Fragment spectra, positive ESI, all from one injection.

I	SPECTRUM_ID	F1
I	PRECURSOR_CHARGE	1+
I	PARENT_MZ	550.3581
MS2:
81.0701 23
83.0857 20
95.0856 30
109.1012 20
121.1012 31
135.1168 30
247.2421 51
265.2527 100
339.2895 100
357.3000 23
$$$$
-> Ion C27H52NO10+, likely [M+NH4]+ of C27H48O10; structure open. Retention time: 331 s.
Structure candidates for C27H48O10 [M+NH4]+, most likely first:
  0.06 CCCCCCCCC=CCCCCCCCC(=O)OCC(O)COC1OC(C(=O)O)C(O)C(O)C1O (in silico)
  0.06 CCCCCCCCC=CCCCCCCCC(=O)OCC(CO)OC1OC(C(=O)O)C(O)C(O)C1O (in silico)
  0.88 none of these
Peak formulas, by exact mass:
  81.0701 = C6H9+
  83.0857 = C6H11+
  95.0856 = C7H11+
  109.1012 = C8H13+
  121.1012 = C9H13+
  135.1168 = C10H15+
  247.2421 = C18H31+
  265.2527 = C18H33O+
  339.2895 = C21H39O3+
  357.3000 = C21H41O4+

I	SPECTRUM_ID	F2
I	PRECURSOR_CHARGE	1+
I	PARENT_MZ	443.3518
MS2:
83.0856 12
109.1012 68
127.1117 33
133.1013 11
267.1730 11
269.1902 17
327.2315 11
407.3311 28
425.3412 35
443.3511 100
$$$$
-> The ion is C29H47O3+. Likely class: Steroids and steroid derivatives. Retention time: 334 s.
Peak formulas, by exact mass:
  83.0856 = C6H11+
  109.1012 = C8H13+
  127.1117 = C8H15O+
  133.1013 = C10H13+
  269.1902 = C19H25O+
  327.2315 = C22H31O2+
  407.3311 = C29H43O+
  425.3412 = C29H45O2+
  443.3511 = C29H47O3+ precursor

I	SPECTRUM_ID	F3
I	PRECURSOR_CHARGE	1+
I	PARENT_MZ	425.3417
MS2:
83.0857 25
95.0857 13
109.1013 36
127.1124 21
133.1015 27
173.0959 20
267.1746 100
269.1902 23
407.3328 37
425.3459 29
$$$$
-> The ion is C29H45O2+. Retention time: 335 s.
Peak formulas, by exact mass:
  83.0857 = C6H11+
  95.0857 = C7H11+
  109.1013 = C8H13+
  127.1124 = C8H15O+
  133.1015 = C10H13+
  173.0959 = C12H13O+
  267.1746 = C19H23O+
  269.1902 = C19H25O+
  407.3328 = C29H43O+
  425.3459 = C29H45O2+ precursor

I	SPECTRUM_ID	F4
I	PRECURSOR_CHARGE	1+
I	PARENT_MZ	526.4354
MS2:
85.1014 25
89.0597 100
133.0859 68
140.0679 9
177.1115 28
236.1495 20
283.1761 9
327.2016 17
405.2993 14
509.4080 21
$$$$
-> The ion is C27H60NO8+. Likely class: Organooxygen compounds. Retention time: 336 s.
Peak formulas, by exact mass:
  85.1014 = C6H13+
  236.1495 = C10H22NO5+
  283.1761 = C12H27O7+
  327.2016 = C14H31O8+

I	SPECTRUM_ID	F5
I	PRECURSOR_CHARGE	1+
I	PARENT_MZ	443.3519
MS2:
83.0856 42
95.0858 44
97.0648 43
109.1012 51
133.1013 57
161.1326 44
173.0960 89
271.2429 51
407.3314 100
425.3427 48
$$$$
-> Unassigned. Retention time: 348 s.

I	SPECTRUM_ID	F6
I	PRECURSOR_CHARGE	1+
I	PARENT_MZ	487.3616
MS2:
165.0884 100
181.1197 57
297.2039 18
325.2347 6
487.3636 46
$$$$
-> Ion C25H52NaO7+, likely [M+Na]+ of C25H52O7; structure open. Likely class: Organooxygen compounds. Another ion of the same compound would help confirm this. Retention time: 349 s.
Peak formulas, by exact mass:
  181.1197 = C9H18NaO2+
  297.2039 = C15H30NaO4+
  325.2347 = C17H34NaO4+
  487.3636 = C25H52NaO7+ precursor

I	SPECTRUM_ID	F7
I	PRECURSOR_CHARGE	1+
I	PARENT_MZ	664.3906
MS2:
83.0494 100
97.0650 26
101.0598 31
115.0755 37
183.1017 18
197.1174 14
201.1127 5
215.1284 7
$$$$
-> Ion C32H58NO13+, likely [M+NH4]+ of C32H54O13; structure open. Retention time: 350 s.
Peak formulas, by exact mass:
  83.0494 = C5H7O+
  97.0650 = C6H9O+
  101.0598 = C5H9O2+
  115.0755 = C6H11O2+
  183.1017 = C10H15O3+
  197.1174 = C11H17O3+
  201.1127 = C10H17O4+
  215.1284 = C11H19O4+

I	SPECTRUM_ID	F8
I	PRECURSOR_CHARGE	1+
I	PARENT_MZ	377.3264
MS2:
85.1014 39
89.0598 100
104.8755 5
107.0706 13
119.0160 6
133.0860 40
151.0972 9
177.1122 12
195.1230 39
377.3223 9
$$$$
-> The ion is C21H45O5+. Retention time: 355 s.
Peak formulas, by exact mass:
  85.1014 = C6H13+
  107.0706 = C4H11O3+
  151.0972 = C6H15O4+
  195.1230 = C8H19O5+
  377.3223 = C21H45O5+ precursor

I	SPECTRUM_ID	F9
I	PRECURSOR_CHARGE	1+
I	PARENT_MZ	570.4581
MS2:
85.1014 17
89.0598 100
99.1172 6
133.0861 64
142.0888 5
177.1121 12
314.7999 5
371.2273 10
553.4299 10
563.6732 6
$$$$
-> Ion C29H64NO9+, likely [M+NH4]+ of C29H60O9; structure open. Likely class: Organooxygen compounds. Retention time: 356 s.
Structure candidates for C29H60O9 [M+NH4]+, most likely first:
  0.26 CCCCCCCCCCCC(C)OCCOCCOCCOCCOCCOCCOCCOCCO
  0.14 CCCCCCCCCCCCCOCCOCCOCCOCCOCCOCCOCCOCCO
  0.04 CCCCCCCCCCC(CC)OCCOCCOCCOCCOCCOCCOCCOCCO (in silico)
  0.03 CCCCCCC(CCCCCC)OCCOCCOCCOCCOCCOCCOCCOCCO (in silico)
  0.53 none of these
Peak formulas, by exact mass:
  85.1014 = C6H13+
  89.0598 = C4H9O2+
  99.1172 = C7H15+
  133.0861 = C6H13O3+
  177.1121 = C8H17O4+
  371.2273 = C16H35O9+
  553.4299 = C29H61O9+

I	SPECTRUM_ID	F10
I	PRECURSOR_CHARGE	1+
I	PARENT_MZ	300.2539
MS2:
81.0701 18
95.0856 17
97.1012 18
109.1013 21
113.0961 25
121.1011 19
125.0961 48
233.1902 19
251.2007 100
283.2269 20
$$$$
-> The ion is C17H34NO3+. Retention time: 357 s.
Peak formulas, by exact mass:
  81.0701 = C6H9+
  95.0856 = C7H11+
  97.1012 = C7H13+
  109.1013 = C8H13+
  113.0961 = C7H13O+
  121.1011 = C9H13+
  125.0961 = C8H13O+
  233.1902 = C16H25O+
  251.2007 = C16H27O2+
  283.2269 = C17H31O3+

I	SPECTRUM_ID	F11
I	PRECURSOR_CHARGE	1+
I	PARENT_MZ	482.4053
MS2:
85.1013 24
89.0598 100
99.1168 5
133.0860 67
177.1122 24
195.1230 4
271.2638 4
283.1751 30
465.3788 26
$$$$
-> Ion C25H56NO7+, likely [M+NH4]+ of C25H52O7; structure open. Likely class: Organooxygen compounds. Retention time: 359 s.
Structure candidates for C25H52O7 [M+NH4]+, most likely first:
  0.30 CCCCCCCCCCCCCOCCOCCOCCOCCOCCOCCO
  0.09 CC(C)CCCCCCCCCCOCCOCCOCCOCCOCCOCCO
  0.61 none of these
Peak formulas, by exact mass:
  85.1013 = C6H13+
  99.1168 = C7H15+
  195.1230 = C8H19O5+
  283.1751 = C12H27O7+
  465.3788 = C25H53O7+

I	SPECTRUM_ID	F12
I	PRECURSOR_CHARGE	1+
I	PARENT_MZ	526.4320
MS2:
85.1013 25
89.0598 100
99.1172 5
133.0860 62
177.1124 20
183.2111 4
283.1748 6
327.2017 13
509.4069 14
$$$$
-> Ion C27H60NO8+, likely [M+NH4]+ of C27H56O8; structure open. Likely class: Organooxygen compounds. Retention time: 359 s.
Structure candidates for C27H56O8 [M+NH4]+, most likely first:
  0.19 CCCCCCCCCCCCCOCCOCCOCCOCCOCCOCCOCCO
  0.10 CCCCCCCCCCCC(C)OCCOCCOCCOCCOCCOCCOCCO (in silico)
  0.71 none of these
Peak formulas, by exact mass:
  85.1013 = C6H13+
  99.1172 = C7H15+
  183.2111 = C13H27+
  283.1748 = C12H27O7+
  327.2017 = C14H31O8+
  509.4069 = C27H57O8+

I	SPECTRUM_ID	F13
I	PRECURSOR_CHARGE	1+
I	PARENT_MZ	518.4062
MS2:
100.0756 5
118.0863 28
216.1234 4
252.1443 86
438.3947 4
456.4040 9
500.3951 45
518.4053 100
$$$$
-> Ion C28H56NO7+; neutral C28H55NO7, RDBE 2; structure open. Retention time: 360 s.
Peak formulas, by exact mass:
  100.0756 = C5H10NO+
  118.0863 = C5H12NO2+
  216.1234 = C10H18NO4+
  252.1443 = C10H22NO6+
  438.3947 = C27H52NO3+
  456.4040 = C27H54NO4+
  500.3951 = C28H54NO6+
  518.4053 = C28H56NO7+ precursor

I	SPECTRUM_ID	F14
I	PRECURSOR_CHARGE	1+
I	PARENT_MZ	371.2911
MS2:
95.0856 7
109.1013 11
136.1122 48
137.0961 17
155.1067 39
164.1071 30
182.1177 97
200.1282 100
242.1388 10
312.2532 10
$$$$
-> The ion is C20H39N2O4+. Likely class: Fatty Acyls. Retention time: 363 s.
Peak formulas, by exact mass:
  95.0856 = C7H11+
  109.1013 = C8H13+
  136.1122 = C9H14N+
  137.0961 = C9H13O+
  155.1067 = C9H15O2+
  164.1071 = C10H14NO+
  182.1177 = C10H16NO2+
  200.1282 = C10H18NO3+
  242.1388 = C12H20NO4+
  312.2532 = C18H34NO3+

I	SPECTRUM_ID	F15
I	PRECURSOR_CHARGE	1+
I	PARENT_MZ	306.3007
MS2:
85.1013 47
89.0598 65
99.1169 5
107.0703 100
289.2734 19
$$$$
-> Ion C17H40NO3+, likely [M+NH4]+ of C17H36O3; structure open. Likely class: Organooxygen compounds. Retention time: 367 s.
Structure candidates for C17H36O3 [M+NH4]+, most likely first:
  0.16 2-(2-tridecoxyethoxy)ethanol, CCCCCCCCCCCCCOCCOCCO
  0.08 2-[2-(11-methyldodecoxy)ethoxy]ethanol, CC(C)CCCCCCCCCCOCCOCCO
  0.03 CCC(C)CCCCCCCCCOCCOCCO (in silico)
  0.73 none of these
Peak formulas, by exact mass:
  85.1013 = C6H13+
  99.1169 = C7H15+
  107.0703 = C4H11O3+
  289.2734 = C17H37O3+

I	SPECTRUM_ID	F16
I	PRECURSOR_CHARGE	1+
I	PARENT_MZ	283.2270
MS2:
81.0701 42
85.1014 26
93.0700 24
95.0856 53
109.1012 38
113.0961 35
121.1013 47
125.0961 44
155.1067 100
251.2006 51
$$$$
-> The ion is C17H31O3+. Likely class: Fatty Acyls. Retention time: 373 s.
Peak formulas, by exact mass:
  81.0701 = C6H9+
  85.1014 = C6H13+
  93.0700 = C7H9+
  95.0856 = C7H11+
  109.1012 = C8H13+
  113.0961 = C7H13O+
  121.1013 = C9H13+
  125.0961 = C8H13O+
  155.1067 = C9H15O2+
  251.2006 = C16H27O2+

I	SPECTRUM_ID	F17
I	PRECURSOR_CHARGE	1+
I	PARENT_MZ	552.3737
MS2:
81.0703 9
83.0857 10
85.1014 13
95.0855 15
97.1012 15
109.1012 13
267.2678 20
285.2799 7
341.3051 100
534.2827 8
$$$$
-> Ion C27H54NO10+, likely [M+NH4]+ of C27H50O10; structure open. Likely class: Fatty Acyls. Retention time: 373 s.
Structure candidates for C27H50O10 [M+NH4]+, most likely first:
  0.15 CCCCCCCCCCCCCCCCCC(=O)OCC(O)COC1OC(C(=O)O)C(O)C(O)C1O (in silico)
  0.09 CCCCCCCCCCCCCCCCCC(=O)OCC(CO)OC1OC(C(=O)O)C(O)C(O)C1O
  0.76 none of these
Peak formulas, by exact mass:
  81.0703 = C6H9+
  83.0857 = C6H11+
  85.1014 = C6H13+
  95.0855 = C7H11+
  97.1012 = C7H13+
  109.1012 = C8H13+
  267.2678 = C18H35O+
  285.2799 = C18H37O2+
  341.3051 = C21H41O3+

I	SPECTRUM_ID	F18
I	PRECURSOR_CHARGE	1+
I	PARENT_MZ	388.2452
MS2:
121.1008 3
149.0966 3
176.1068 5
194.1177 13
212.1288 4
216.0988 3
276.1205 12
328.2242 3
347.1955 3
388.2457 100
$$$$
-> Ion C21H35NNaO4+, likely [M+Na]+ of C21H35NO4; structure open. Another ion of the same compound would help confirm this. Retention time: 378 s.
Peak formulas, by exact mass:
  121.1008 = C9H13+
  149.0966 = C10H13O+
  176.1068 = C11H14NO+
  194.1177 = C11H16NO2+
  212.1288 = C11H18NO3+
  216.0988 = C11H15NNaO2+
  276.1205 = C13H19NNaO4+
  328.2242 = C19H31NNaO2+
  388.2457 = C21H35NNaO4+ precursor

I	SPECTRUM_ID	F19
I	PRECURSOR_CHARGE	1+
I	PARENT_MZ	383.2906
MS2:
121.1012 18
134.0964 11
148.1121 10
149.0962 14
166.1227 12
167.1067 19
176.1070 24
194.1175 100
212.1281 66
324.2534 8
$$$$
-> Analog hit: nadolol | CC(C)(C)NCC(O)COc1cccc2c1CC(O)C(O)C2 | [M+NH4]+ | delta +56.0626 | +C4H8. Likely C21H35NO4, observed as [M+NH4]+. Retention time: 378 s.
Peak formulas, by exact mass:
  121.1012 = C9H13+
  134.0964 = C9H12N+
  148.1121 = C10H14N+
  149.0962 = C10H13O+
  166.1227 = C10H16NO+
  167.1067 = C10H15O2+
  176.1070 = C11H14NO+
  194.1175 = C11H16NO2+
  212.1281 = C11H18NO3+
  324.2534 = C19H34NO3+

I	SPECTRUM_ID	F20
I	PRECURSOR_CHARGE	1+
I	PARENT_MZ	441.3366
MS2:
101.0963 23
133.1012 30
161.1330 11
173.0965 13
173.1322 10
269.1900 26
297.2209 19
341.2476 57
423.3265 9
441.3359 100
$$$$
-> The ion is C29H45O3+. Likely class: Steroids and steroid derivatives. Retention time: 394 s.
Peak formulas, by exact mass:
  101.0963 = C6H13O+
  133.1012 = C10H13+
  161.1330 = C12H17+
  173.0965 = C12H13O+
  173.1322 = C13H17+
  269.1900 = C19H25O+
  297.2209 = C21H29O+
  341.2476 = C23H33O2+
  423.3265 = C29H43O2+
  441.3359 = C29H45O3+ precursor

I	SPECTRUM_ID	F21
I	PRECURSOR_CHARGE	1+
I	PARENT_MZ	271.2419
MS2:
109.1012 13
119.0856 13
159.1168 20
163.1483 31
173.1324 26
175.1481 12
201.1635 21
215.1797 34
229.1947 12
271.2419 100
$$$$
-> The ion is C20H31+. Retention time: 415 s.
Peak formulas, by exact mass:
  109.1012 = C8H13+
  119.0856 = C9H11+
  159.1168 = C12H15+
  163.1483 = C12H19+
  173.1324 = C13H17+
  175.1481 = C13H19+
  201.1635 = C15H21+
  215.1797 = C16H23+
  229.1947 = C17H25+
  271.2419 = C20H31+ precursor

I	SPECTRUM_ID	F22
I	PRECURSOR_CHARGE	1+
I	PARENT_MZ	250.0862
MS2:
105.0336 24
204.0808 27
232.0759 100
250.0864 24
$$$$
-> The ion is C16H12NO2+. Retention time: 416 s.
Peak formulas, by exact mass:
  105.0336 = C7H5O+
  204.0808 = C15H10N+
  232.0759 = C16H10NO+
  250.0864 = C16H12NO2+ precursor

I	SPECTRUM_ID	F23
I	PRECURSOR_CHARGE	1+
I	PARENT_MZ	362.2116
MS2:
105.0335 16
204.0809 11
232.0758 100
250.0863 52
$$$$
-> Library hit: Octocrylene; C24H27NO2; [M+H]+; CCCCC(CC)COC(=O)C(C#N)=C(c1ccccc1)c1ccccc1. A positional isomer or stereoisomer could give the same spectrum. Retention time: 416 s.
Peak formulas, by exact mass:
  105.0335 = C7H5O+
  204.0809 = C15H10N+
  232.0758 = C16H10NO+
  250.0863 = C16H12NO2+

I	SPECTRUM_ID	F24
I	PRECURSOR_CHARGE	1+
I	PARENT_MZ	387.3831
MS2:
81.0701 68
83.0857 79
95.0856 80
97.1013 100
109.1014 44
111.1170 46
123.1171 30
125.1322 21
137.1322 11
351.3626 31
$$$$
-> Ion C24H51O3+, likely [M+H]+ of C24H50O3; structure open. Likely class: Fatty Acyls. Retention time: 422 s.
Structure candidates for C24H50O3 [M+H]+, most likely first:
  0.07 tetracosane-1,6,24-triol, OCCCCCCCCCCCCCCCCCCC(O)CCCCCO
  0.03 OCCCCCCCCCCCCCCCCCCCCCCC(O)CO (in silico)
  0.90 none of these
Peak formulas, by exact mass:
  81.0701 = C6H9+
  83.0857 = C6H11+
  95.0856 = C7H11+
  97.1013 = C7H13+
  109.1014 = C8H13+
  111.1170 = C8H15+
  123.1171 = C9H15+
  125.1322 = C9H17+
  137.1322 = C10H17+
  351.3626 = C24H47O+

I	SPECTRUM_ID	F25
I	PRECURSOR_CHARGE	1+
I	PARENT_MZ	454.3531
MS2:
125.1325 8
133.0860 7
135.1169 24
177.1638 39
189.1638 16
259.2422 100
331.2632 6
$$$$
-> The ion is C26H48NO5+. Likely class: Prenol lipids. Retention time: 422 s.
Peak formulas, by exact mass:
  125.1325 = C9H17+
  135.1169 = C10H15+
  177.1638 = C13H21+
  189.1638 = C14H21+
  259.2422 = C19H31+

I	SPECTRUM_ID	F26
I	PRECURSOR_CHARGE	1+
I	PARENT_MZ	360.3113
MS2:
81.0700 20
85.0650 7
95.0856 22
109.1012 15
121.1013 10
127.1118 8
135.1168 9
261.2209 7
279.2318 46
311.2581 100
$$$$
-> Ion C20H42NO4+, likely [M+NH4]+ of C20H38O4; structure open. Retention time: 423 s.
Peak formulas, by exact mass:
  81.0700 = C6H9+
  85.0650 = C5H9O+
  95.0856 = C7H11+
  109.1012 = C8H13+
  121.1013 = C9H13+
  127.1118 = C8H15O+
  135.1168 = C10H15+
  261.2209 = C18H29O+
  279.2318 = C18H31O2+
  311.2581 = C19H35O3+

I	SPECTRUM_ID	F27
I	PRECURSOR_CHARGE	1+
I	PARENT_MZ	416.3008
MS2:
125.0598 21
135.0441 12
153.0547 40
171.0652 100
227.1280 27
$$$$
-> The ion is C22H42NO6+. Likely class: Carboxylic acids and derivatives. Retention time: 429 s.
Peak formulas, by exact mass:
  125.0598 = C7H9O2+
  135.0441 = C8H7O2+
  153.0547 = C8H9O3+
  171.0652 = C8H11O4+
  227.1280 = C12H19O4+

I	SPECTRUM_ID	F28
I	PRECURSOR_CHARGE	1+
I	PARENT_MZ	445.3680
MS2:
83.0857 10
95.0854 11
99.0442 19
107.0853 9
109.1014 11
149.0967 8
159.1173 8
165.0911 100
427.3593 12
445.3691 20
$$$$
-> The ion is C29H49O3+. Retention time: 453 s.
Peak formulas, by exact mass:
  83.0857 = C6H11+
  95.0854 = C7H11+
  99.0442 = C5H7O2+
  107.0853 = C8H11+
  109.1014 = C8H13+
  149.0967 = C10H13O+
  159.1173 = C12H15+
  165.0911 = C10H13O2+
  427.3593 = C29H47O2+
  445.3691 = C29H49O3+ precursor

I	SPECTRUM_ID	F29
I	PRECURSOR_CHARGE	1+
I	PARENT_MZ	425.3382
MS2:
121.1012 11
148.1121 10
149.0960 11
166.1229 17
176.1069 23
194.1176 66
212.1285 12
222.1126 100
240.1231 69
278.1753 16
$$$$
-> Ion C24H45N2O4+, likely [M+NH4]+ of C24H41NO4; structure open. Retention time: 457 s.
Peak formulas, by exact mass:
  121.1012 = C9H13+
  148.1121 = C10H14N+
  149.0960 = C10H13O+
  166.1229 = C10H16NO+
  176.1069 = C11H14NO+
  194.1176 = C11H16NO2+
  212.1285 = C11H18NO3+
  222.1126 = C12H16NO3+
  240.1231 = C12H18NO4+

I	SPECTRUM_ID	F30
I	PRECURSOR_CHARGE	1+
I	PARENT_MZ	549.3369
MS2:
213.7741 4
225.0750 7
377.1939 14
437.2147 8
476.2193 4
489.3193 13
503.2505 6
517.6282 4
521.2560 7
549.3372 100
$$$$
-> Ion C29H50NaO8+, likely [M+Na]+ of C29H50O8; structure open. Retention time: 460 s.
Peak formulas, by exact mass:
  225.0750 = C11H13O5+
  377.1939 = C19H30NaO6+
  437.2147 = C21H34NaO8+
  489.3193 = C27H46NaO6+
  549.3372 = C29H50NaO8+ precursor

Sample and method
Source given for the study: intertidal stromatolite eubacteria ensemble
Acquired on: Q Exactive
Preparation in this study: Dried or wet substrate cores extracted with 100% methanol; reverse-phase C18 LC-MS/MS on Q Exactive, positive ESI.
Sample metadata: material: stromatolite substrate core; method: C18 reverse phase, positive ESI, Q Exactive; extract: methanol (100%); core depth: top
Project: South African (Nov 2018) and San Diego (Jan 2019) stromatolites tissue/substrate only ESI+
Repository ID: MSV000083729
